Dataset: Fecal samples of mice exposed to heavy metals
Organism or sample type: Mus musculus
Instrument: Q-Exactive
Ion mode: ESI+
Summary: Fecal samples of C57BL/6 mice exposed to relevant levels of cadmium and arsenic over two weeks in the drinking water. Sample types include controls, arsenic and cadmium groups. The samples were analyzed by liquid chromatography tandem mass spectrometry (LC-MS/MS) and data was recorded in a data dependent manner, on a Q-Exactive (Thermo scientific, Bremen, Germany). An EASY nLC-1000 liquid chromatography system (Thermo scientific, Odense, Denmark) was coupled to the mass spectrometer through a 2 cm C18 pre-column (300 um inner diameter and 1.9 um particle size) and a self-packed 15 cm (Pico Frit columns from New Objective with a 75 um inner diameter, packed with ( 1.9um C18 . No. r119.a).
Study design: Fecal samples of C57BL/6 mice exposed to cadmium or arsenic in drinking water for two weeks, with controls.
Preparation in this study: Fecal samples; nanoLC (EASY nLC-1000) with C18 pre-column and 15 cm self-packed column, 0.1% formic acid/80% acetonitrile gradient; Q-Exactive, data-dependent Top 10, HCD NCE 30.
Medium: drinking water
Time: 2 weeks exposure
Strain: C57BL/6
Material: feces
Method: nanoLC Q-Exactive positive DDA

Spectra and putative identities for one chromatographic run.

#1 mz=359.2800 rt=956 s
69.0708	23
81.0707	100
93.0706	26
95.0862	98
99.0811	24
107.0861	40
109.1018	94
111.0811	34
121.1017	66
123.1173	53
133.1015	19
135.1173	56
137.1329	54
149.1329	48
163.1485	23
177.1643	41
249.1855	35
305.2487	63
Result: Likely formula C20H38O5 ([M+H]+, ion C20H39O5+). Confidence 0.95.
Fragment ions: 305.2487 C20H33O2+ (3 H2O lost) | 177.1643 C13H21+ | 163.1485 C12H19+ | 149.1329 C11H17+ | 137.1329 C10H17+ | 135.1173 C10H15+ | 133.1015 C10H13+ | 123.1173 C9H15+ | 121.1017 C9H13+ | 111.0811 C7H11O+ | 109.1018 C8H13+ | 107.0861 C8H11+ | 99.0811 C6H11O+ | 95.0862 C7H11+ | 93.0706 C7H9+ | 81.0707 C6H9+ | 69.0708 C5H9+

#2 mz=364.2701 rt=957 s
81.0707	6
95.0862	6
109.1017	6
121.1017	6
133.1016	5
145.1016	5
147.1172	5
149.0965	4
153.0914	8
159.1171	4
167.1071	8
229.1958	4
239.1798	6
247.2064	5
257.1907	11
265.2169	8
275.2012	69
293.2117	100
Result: Likely formula C18H34O6 ([M+NH4]+, ion C18H38NO6+). Likely class: Fatty Acyls. Confidence 0.99.
Fragment ions: 293.2117 C18H29O3+ (H9NO3 lost) | 275.2012 C18H27O2+ (H11NO4 lost) | 265.2169 C17H29O2+ (CH9NO4 lost) | 247.2064 C17H27O+ | 229.1958 C17H25+ | 167.1071 C10H15O2+ | 159.1171 C12H15+ | 153.0914 C9H13O2+ | 147.1172 C11H15+ | 145.1016 C11H13+ | 133.1016 C10H13+ | 121.1017 C9H13+ | 109.1017 C8H13+ | 95.0862 C7H11+ | 81.0707 C6H9+
Possible structures for C18H34O6 [M+NH4]+ (probability): Phloionic acid, O=C(O)CCCCCCCC(O)C(O)CCCCCCCC(=O)O (0.30) | not listed (0.70)

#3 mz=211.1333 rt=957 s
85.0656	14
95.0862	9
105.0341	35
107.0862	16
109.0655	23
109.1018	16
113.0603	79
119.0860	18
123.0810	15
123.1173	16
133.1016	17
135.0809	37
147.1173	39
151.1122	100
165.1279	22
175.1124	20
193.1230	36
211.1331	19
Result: Likely formula C12H18O3 ([M+H]+, ion C12H19O3+). Confidence 0.84.
Fragment ions: 211.1331 C12H19O3+ (precursor) | 193.1230 C12H17O2+ (H2O lost) | 175.1124 C12H15O+ (2 H2O lost) | 165.1279 C11H17O+ (CH2O2 lost) | 151.1122 C10H15O+ (C2H4O2 lost) | 147.1173 C11H15+ (CH2O2 + H2O lost) | 135.0809 C9H11O+ (C3H8O2 lost) | 133.1016 C10H13+ (C2H6O3 lost) | 123.1173 C9H15+ (C3H4O3 lost) | 123.0810 C8H11O+ (C4H8O2 lost) | 119.0860 C9H11+ (C3H8O3 lost) | 113.0603 C6H9O2+ (C6H10O lost) | 109.1018 C8H13+ | 109.0655 C7H9O+ | 107.0862 C8H11+ | 105.0341 C7H5O+ | 95.0862 C7H11+ | 85.0656 C5H9O+

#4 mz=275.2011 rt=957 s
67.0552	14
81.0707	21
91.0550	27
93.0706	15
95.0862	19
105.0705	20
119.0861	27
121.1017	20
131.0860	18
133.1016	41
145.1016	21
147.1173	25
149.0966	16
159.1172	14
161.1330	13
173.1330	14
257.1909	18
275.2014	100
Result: The ion is C18H27O2+. Likely class: Fatty Acyls. Possibly formed in the source. Confidence 1.00. Co-elutes with 2, which gives this ion as a fragment: possibly formed in the source.
Fragment ions: 275.2014 C18H27O2+ (precursor) | 257.1909 C18H25O+ (H2O lost) | 173.1330 C13H17+ | 161.1330 C12H17+ | 159.1172 C12H15+ | 149.0966 C10H13O+ | 147.1173 C11H15+ | 145.1016 C11H13+ | 133.1016 C10H13+ | 131.0860 C10H11+ | 121.1017 C9H13+ | 119.0861 C9H11+ | 105.0705 C8H9+ | 95.0862 C7H11+ | 93.0706 C7H9+ | 91.0550 C7H7+ | 81.0707 C6H9+ | 67.0552 C5H7+

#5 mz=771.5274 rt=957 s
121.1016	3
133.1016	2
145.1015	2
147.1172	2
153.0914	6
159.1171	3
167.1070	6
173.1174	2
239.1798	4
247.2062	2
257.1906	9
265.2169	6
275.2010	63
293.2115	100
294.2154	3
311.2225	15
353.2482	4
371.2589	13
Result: No annotation.

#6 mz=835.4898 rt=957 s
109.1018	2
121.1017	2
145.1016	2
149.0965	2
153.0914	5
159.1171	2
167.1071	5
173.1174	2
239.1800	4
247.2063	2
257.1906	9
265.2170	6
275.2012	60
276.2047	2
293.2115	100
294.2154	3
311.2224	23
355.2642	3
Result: No confident match or formula.

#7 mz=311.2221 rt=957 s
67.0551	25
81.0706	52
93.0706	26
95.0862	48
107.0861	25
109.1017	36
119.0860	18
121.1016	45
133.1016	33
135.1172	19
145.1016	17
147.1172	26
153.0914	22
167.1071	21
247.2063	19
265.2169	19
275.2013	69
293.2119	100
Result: The ion is C18H31O4+. Confidence 1.00.
Fragment ions: 293.2119 C18H29O3+ (H2O lost) | 275.2013 C18H27O2+ (2 H2O lost) | 265.2169 C17H29O2+ (CH2O2 lost) | 247.2063 C17H27O+ (CH2O2 + H2O lost) | 167.1071 C10H15O2+ | 153.0914 C9H13O2+ | 147.1172 C11H15+ | 145.1016 C11H13+ | 135.1172 C10H15+ | 133.1016 C10H13+ | 121.1016 C9H13+ | 119.0860 C9H11+ | 109.1017 C8H13+ | 107.0861 C8H11+ | 95.0862 C7H11+ | 93.0706 C7H9+ | 81.0706 C6H9+ | 67.0551 C5H7+

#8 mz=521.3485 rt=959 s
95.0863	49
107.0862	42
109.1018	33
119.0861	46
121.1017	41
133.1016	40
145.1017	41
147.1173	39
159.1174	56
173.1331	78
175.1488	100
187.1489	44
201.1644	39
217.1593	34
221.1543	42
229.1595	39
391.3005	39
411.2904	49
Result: The ion is C30H49O7+. Confidence 1.00.
Fragment ions: 411.2904 C27H39O3+ | 391.3005 C28H39O+ | 229.1595 C16H21O+ | 221.1543 C14H21O2+ | 217.1593 C15H21O+ | 201.1644 C15H21+ | 187.1489 C14H19+ | 175.1488 C13H19+ | 173.1331 C13H17+ | 159.1174 C12H15+ | 147.1173 C11H15+ | 145.1017 C11H13+ | 133.1016 C10H13+ | 121.1017 C9H13+ | 119.0861 C9H11+ | 109.1018 C8H13+ | 107.0862 C8H11+ | 95.0863 C7H11+

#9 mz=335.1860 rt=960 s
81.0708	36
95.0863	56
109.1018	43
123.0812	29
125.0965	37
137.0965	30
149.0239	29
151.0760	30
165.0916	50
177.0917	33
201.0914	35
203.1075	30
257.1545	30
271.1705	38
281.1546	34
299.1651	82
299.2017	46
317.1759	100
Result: The ion is C19H27O5+. Confidence 1.00.
Fragment ions: 317.1759 C19H25O4+ (H2O lost) | 299.1651 C19H23O3+ (2 H2O lost) | 281.1546 C19H21O2+ (3 H2O lost) | 271.1705 C18H23O2+ (CH2O2 + H2O lost) | 257.1545 C17H21O2+ (C2H6O3 lost) | 203.1075 C13H15O2+ | 201.0914 C13H13O2+ | 177.0917 C11H13O2+ | 165.0916 C10H13O2+ | 151.0760 C9H11O2+ | 149.0239 C8H5O3+ | 137.0965 C9H13O+ | 125.0965 C8H13O+ | 123.0812 C8H11O+ | 109.1018 C8H13+ | 95.0863 C7H11+ | 81.0708 C6H9+

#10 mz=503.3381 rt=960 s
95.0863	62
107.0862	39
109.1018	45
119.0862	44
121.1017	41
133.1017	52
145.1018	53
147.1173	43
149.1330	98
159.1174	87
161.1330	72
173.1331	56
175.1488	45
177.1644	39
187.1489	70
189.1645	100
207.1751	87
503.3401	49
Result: The ion is C30H47O6+. Confidence 1.00.
Fragment ions: 503.3401 C30H47O6+ (precursor) | 207.1751 C14H23O+ | 189.1645 C14H21+ | 187.1489 C14H19+ | 177.1644 C13H21+ | 175.1488 C13H19+ | 173.1331 C13H17+ | 161.1330 C12H17+ | 159.1174 C12H15+ | 149.1330 C11H17+ | 147.1173 C11H15+ | 145.1018 C11H13+ | 133.1017 C10H13+ | 121.1017 C9H13+ | 119.0862 C9H11+ | 109.1018 C8H13+ | 107.0862 C8H11+ | 95.0863 C7H11+

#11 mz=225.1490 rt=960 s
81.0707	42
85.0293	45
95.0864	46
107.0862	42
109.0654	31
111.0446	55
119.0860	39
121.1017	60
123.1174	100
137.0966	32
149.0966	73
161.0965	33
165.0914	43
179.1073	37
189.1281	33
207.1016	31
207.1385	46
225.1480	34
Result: Likely formula C13H20O3 ([M+H]+, ion C13H21O3+). Confidence 0.94.
Fragment ions: 225.1480 C13H21O3+ (precursor) | 207.1385 C13H19O2+ (H2O lost) | 189.1281 C13H17O+ (2 H2O lost) | 179.1073 C11H15O2+ (C2H6O lost) | 165.0914 C10H13O2+ (C3H8O lost) | 161.0965 C11H13O+ (C2H8O2 lost) | 149.0966 C10H13O+ (C3H8O2 lost) | 137.0966 C9H13O+ (C4H8O2 lost) | 123.1174 C9H15+ | 121.1017 C9H13+ | 119.0860 C9H11+ | 111.0446 C6H7O2+ | 109.0654 C7H9O+ | 107.0862 C8H11+ | 95.0864 C7H11+ | 85.0293 C4H5O2+ | 81.0707 C6H9+

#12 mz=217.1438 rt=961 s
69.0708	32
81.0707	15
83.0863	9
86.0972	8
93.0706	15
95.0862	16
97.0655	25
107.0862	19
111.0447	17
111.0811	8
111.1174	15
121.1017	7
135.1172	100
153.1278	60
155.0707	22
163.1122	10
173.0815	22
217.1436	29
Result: The ion is C11H21O4+. Confidence 1.00.
Fragment ions: 217.1436 C11H21O4+ (precursor) | 173.0815 C8H13O4+ (C3H8 lost) | 163.1122 C11H15O+ (3 H2O lost) | 155.0707 C8H11O3+ (C3H10O lost) | 153.1278 C10H17O+ (CH2O2 + H2O lost) | 135.1172 C10H15+ (CH6O4 lost) | 121.1017 C9H13+ (C2H8O4 lost) | 111.1174 C8H15+ | 111.0811 C7H11O+ | 111.0447 C6H7O2+ | 107.0862 C8H11+ | 97.0655 C6H9O+ | 95.0862 C7H11+ | 93.0706 C7H9+ | 83.0863 C6H11+ | 81.0707 C6H9+ | 69.0708 C5H9+

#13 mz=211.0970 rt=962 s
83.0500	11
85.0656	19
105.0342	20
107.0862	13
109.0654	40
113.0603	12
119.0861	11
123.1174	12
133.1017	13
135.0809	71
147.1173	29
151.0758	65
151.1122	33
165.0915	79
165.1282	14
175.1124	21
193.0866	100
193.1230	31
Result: The ion is C11H15O4+. Confidence 1.00.
Fragment ions: 193.0866 C11H13O3+ (H2O lost) | 165.0915 C10H13O2+ (CH2O2 lost) | 151.0758 C9H11O2+ (C2H4O2 lost) | 135.0809 C9H11O+ (C2H4O3 lost) | 133.1017 C10H13+ (CH2O4 lost) | 123.1174 C9H15+ (C2O4 lost) | 119.0861 C9H11+ (C2H4O4 lost) | 113.0603 C6H9O2+ (C5H6O2 lost) | 109.0654 C7H9O+ | 107.0862 C8H11+ | 105.0342 C7H5O+ | 85.0656 C5H9O+ | 83.0500 C5H7O+

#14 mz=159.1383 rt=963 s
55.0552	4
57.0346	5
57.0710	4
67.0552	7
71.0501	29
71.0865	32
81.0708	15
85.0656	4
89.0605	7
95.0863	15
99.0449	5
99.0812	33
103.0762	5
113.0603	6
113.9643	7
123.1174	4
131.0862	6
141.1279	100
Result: Likely formula C9H18O2 ([M+H]+, ion C9H19O2+). Confidence 0.99.
Fragment ions: 141.1279 C9H17O+ (H2O lost) | 123.1174 C9H15+ (2 H2O lost) | 103.0762 C5H11O2+ (C4H8 lost) | 99.0812 C6H11O+ (C3H8O lost) | 95.0863 C7H11+ (C2H8O2 lost) | 85.0656 C5H9O+ (C4H10O lost) | 81.0708 C6H9+ (C3H10O2 lost) | 71.0865 C5H11+ (C4H8O2 lost) | 71.0501 C4H7O+ (C5H12O lost) | 67.0552 C5H7+ (C4H12O2 lost) | 57.0346 C3H5O+ | 55.0552 C4H7+
Possible structures for C9H18O2 [M+H]+ (probability): 1-hydroxynonan-4-one, CCCCCC(=O)CCCO (0.18) | 1-hydroxy-7-methyloctan-4-one, CC(C)CCC(=O)CCCO (0.04) | not listed (0.78)

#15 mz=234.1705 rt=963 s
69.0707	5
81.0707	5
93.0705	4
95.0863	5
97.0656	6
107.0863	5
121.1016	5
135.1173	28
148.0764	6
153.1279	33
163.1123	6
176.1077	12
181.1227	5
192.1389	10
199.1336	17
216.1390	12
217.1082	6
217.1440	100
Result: The ion is C11H24NO4+. Confidence 1.00.
Fragment ions: 217.1440 C11H21O4+ (NH3 lost) | 199.1336 C11H19O3+ (H2O + NH3 lost) | 181.1227 C11H17O2+ (2 H2O + NH3 lost) | 163.1123 C11H15O+ (H9NO3 lost) | 153.1279 C10H17O+ (CH7NO3 lost) | 135.1173 C10H15+ (CH9NO4 lost) | 121.1016 C9H13+ | 107.0863 C8H11+ | 97.0656 C6H9O+ | 95.0863 C7H11+ | 81.0707 C6H9+ | 69.0707 C5H9+

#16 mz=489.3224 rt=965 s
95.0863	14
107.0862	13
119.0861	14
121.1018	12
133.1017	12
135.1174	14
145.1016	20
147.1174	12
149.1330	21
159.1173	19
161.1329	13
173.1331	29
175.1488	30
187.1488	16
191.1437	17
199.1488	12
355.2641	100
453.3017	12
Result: Tentative composition C29H45O6+. Confidence 0.81.
Fragment ions: 453.3017 C29H41O4+ (2 H2O lost) | 355.2641 C24H35O2+ | 199.1488 C15H19+ | 191.1437 C13H19O+ | 187.1488 C14H19+ | 175.1488 C13H19+ | 173.1331 C13H17+ | 161.1329 C12H17+ | 159.1173 C12H15+ | 149.1330 C11H17+ | 147.1174 C11H15+ | 145.1016 C11H13+ | 135.1174 C10H15+ | 133.1017 C10H13+ | 121.1018 C9H13+ | 119.0861 C9H11+ | 107.0862 C8H11+ | 95.0863 C7H11+

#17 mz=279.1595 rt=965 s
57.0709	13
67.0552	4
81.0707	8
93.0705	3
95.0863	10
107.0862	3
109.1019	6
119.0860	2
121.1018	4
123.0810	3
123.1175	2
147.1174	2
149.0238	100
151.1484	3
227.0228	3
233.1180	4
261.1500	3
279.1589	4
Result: Formula C16H22O4, ion [M+H]+. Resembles Dibutyl phthalate (CCCCOC(=O)c1ccccc1C(=O)OCCCC) but not peak for peak; possibly an isomer. Alternative with the same formula: Diisobutyl phthalate (CC(C)COC(=O)c1ccccc1C(=O)OCC(C)C).
Fragment ions: 279.1589 C16H23O4+ (precursor) | 149.0238 C8H5O3+ | 123.1175 C9H15+ | 123.0810 C8H11O+ | 121.1018 C9H13+ | 119.0860 C9H11+ | 109.1019 C8H13+ | 95.0863 C7H11+ | 93.0705 C7H9+ | 81.0707 C6H9+ | 67.0552 C5H7+

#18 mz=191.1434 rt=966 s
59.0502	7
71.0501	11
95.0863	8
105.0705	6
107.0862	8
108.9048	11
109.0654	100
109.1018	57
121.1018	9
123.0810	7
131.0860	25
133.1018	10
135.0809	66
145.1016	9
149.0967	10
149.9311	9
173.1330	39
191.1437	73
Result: The ion is C13H19O+. Confidence 1.00.
Fragment ions: 191.1437 C13H19O+ (precursor) | 173.1330 C13H17+ (H2O lost) | 149.0967 C10H13O+ (C3H6 lost) | 145.1016 C11H13+ (C2H6O lost) | 135.0809 C9H11O+ (C4H8 lost) | 133.1018 C10H13+ (C3H6O lost) | 131.0860 C10H11+ (C3H8O lost) | 123.0810 C8H11O+ (C5H8 lost) | 121.1018 C9H13+ (C4H6O lost) | 109.1018 C8H13+ (C5H6O lost) | 109.0654 C7H9O+ (C6H10 lost) | 107.0862 C8H11+ (C5H8O lost) | 105.0705 C8H9+ (C5H10O lost) | 95.0863 C7H11+ (C6H8O lost) | 71.0501 C4H7O+ | 59.0502 C3H7O+

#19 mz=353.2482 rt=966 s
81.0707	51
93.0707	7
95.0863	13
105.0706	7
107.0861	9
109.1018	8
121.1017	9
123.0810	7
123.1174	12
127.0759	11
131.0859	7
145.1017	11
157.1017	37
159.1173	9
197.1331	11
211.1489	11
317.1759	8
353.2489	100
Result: The ion is C24H33O2+. Likely class: Steroids and steroid derivatives. Confidence 1.00.
Fragment ions: 353.2489 C24H33O2+ (precursor) | 211.1489 C16H19+ | 197.1331 C15H17+ | 159.1173 C12H15+ | 157.1017 C12H13+ | 145.1017 C11H13+ | 131.0859 C10H11+ | 127.0759 C7H11O2+ | 123.1174 C9H15+ | 123.0810 C8H11O+ | 121.1017 C9H13+ | 109.1018 C8H13+ | 107.0861 C8H11+ | 105.0706 C8H9+ | 95.0863 C7H11+ | 93.0707 C7H9+ | 81.0707 C6H9+

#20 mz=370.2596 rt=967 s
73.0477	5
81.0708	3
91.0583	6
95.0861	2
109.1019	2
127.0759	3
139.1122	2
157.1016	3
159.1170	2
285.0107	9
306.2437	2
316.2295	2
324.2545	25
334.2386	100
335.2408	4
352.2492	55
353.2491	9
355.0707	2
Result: The ion is C20H36NO5+. Confidence 0.98.
Fragment ions: 352.2492 C20H34NO4+ (H2O lost) | 334.2386 C20H32NO3+ (2 H2O lost) | 324.2545 C19H34NO3+ (CH2O2 lost)

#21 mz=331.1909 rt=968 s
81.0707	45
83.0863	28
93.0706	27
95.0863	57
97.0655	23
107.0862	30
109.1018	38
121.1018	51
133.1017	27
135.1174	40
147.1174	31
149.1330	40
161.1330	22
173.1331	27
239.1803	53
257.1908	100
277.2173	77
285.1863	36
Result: The ion is C20H27O4+. Confidence 0.99.
Fragment ions: 285.1863 C19H25O2+ (CH2O2 lost) | 257.1908 C18H25O+ (C2H2O3 lost) | 239.1803 C18H23+ (C2H4O4 lost) | 173.1331 C13H17+ | 161.1330 C12H17+ | 149.1330 C11H17+ | 147.1174 C11H15+ | 135.1174 C10H15+ | 133.1017 C10H13+ | 121.1018 C9H13+ | 109.1018 C8H13+ | 107.0862 C8H11+ | 97.0655 C6H9O+ | 95.0863 C7H11+ | 93.0706 C7H9+ | 83.0863 C6H11+ | 81.0707 C6H9+

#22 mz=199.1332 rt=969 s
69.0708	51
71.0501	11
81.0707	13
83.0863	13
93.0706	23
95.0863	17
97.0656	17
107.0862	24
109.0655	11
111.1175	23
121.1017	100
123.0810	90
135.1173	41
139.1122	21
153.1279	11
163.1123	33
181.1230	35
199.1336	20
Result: Likely formula C11H18O3 ([M+H]+, ion C11H19O3+). Confidence 0.88.
Fragment ions: 199.1336 C11H19O3+ (precursor) | 181.1230 C11H17O2+ (H2O lost) | 163.1123 C11H15O+ (2 H2O lost) | 153.1279 C10H17O+ (CH2O2 lost) | 139.1122 C9H15O+ (C2H4O2 lost) | 135.1173 C10H15+ (CH2O2 + H2O lost) | 123.0810 C8H11O+ (C3H8O2 lost) | 121.1017 C9H13+ (C2H6O3 lost) | 111.1175 C8H15+ (C3H4O3 lost) | 109.0655 C7H9O+ (C4H10O2 lost) | 107.0862 C8H11+ (C3H8O3 lost) | 97.0656 C6H9O+ | 95.0863 C7H11+ | 93.0706 C7H9+ | 83.0863 C6H11+ | 81.0707 C6H9+ | 71.0501 C4H7O+ | 69.0708 C5H9+

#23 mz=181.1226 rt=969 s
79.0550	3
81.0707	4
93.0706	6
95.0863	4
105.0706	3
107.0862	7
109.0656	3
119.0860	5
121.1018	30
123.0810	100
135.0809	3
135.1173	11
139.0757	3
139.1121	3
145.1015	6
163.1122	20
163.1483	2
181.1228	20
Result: The ion is C11H17O2+. Confidence 1.00. May be an in-source fragment of 22.
Fragment ions: 181.1228 C11H17O2+ (precursor) | 163.1122 C11H15O+ (H2O lost) | 145.1015 C11H13+ (2 H2O lost) | 135.1173 C10H15+ (CH2O2 lost) | 123.0810 C8H11O+ (C3H6O lost) | 121.1018 C9H13+ (C2H4O2 lost) | 119.0860 C9H11+ (C2H6O2 lost) | 107.0862 C8H11+ (C3H6O2 lost) | 93.0706 C7H9+ (C4H8O2 lost) | 81.0707 C6H9+

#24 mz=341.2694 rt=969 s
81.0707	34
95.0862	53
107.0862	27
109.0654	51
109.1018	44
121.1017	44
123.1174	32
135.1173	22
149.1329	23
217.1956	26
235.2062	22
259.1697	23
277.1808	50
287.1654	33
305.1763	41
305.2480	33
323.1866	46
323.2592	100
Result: The ion is C20H37O4+. Confidence 1.00.
Fragment ions: 323.2592 C20H35O3+ (H2O lost) | 305.2480 C20H33O2+ (2 H2O lost) | 235.2062 C16H27O+ | 149.1329 C11H17+ | 135.1173 C10H15+ | 123.1174 C9H15+ | 121.1017 C9H13+ | 109.1018 C8H13+ | 109.0654 C7H9O+ | 107.0862 C8H11+ | 95.0862 C7H11+ | 81.0707 C6H9+

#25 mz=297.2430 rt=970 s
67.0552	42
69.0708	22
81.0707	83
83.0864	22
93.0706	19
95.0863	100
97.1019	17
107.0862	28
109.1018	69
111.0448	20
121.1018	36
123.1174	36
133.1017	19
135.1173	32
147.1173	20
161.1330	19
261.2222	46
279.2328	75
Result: The ion is C18H33O3+. Confidence 1.00.
Fragment ions: 279.2328 C18H31O2+ (H2O lost) | 261.2222 C18H29O+ (2 H2O lost) | 161.1330 C12H17+ | 147.1173 C11H15+ | 135.1173 C10H15+ | 133.1017 C10H13+ | 123.1174 C9H15+ | 121.1018 C9H13+ | 111.0448 C6H7O2+ | 109.1018 C8H13+ | 107.0862 C8H11+ | 97.1019 C7H13+ | 95.0863 C7H11+ | 93.0706 C7H9+ | 83.0864 C6H11+ | 81.0707 C6H9+ | 69.0708 C5H9+ | 67.0552 C5H7+

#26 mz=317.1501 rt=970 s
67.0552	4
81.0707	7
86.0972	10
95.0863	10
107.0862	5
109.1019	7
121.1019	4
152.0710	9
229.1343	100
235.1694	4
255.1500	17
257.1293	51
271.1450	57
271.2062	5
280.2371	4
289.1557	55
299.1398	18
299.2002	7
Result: The ion is C17H21N2O4+. Confidence 0.99.
Fragment ions: 299.1398 C17H19N2O3+ (H2O lost) | 289.1557 C16H21N2O3+ (CO lost) | 271.1450 C16H19N2O2+ (CH2O2 lost) | 257.1293 C15H17N2O2+ (C2H4O2 lost) | 255.1500 C16H19N2O+ (CH2O3 lost) | 229.1343 C14H17N2O+ (C3H4O3 lost) | 152.0710 C8H10NO2+ | 121.1019 C9H13+ | 109.1019 C8H13+ | 107.0862 C8H11+ | 95.0863 C7H11+ | 86.0972 C5H12N+ | 81.0707 C6H9+ | 67.0552 C5H7+

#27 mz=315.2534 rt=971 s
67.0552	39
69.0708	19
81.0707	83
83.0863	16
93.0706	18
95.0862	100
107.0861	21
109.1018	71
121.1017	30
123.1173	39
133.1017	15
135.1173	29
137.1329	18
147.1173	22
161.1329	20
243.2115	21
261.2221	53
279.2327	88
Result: Likely formula C18H34O4 ([M+H]+, ion C18H35O4+). Confidence 0.81.
Fragment ions: 279.2327 C18H31O2+ (2 H2O lost) | 261.2221 C18H29O+ (3 H2O lost) | 243.2115 C18H27+ (H8O4 lost) | 161.1329 C12H17+ | 147.1173 C11H15+ | 137.1329 C10H17+ | 135.1173 C10H15+ | 133.1017 C10H13+ | 123.1173 C9H15+ | 121.1017 C9H13+ | 109.1018 C8H13+ | 107.0861 C8H11+ | 95.0862 C7H11+ | 93.0706 C7H9+ | 83.0863 C6H11+ | 81.0707 C6H9+ | 69.0708 C5H9+ | 67.0552 C5H7+
Possible structures for C18H34O4 [M+H]+ (probability): 18-hydroxy-(9,10)-epoxy-octadecanoate, O=C(O)CCCCCCCC1OC1CCCCCCCCO (0.10) | not listed (0.90)

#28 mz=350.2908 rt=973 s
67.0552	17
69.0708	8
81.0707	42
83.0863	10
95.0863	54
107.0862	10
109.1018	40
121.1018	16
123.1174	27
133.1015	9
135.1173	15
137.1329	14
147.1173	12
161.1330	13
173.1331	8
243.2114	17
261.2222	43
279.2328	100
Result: The ion is C18H40NO5+. Likely class: Fatty Acyls. Confidence 0.95.
Fragment ions: 279.2328 C18H31O2+ (H9NO3 lost) | 261.2222 C18H29O+ (H11NO4 lost) | 173.1331 C13H17+ | 161.1330 C12H17+ | 147.1173 C11H15+ | 137.1329 C10H17+ | 135.1173 C10H15+ | 133.1015 C10H13+ | 123.1174 C9H15+ | 121.1018 C9H13+ | 109.1018 C8H13+ | 107.0862 C8H11+ | 95.0863 C7H11+ | 83.0863 C6H11+ | 81.0707 C6H9+ | 69.0708 C5H9+ | 67.0552 C5H7+

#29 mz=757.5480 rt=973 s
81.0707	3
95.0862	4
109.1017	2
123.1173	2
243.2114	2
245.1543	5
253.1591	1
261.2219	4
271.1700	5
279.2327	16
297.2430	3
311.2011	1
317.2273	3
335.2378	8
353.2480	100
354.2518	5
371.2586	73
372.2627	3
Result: Unknown.
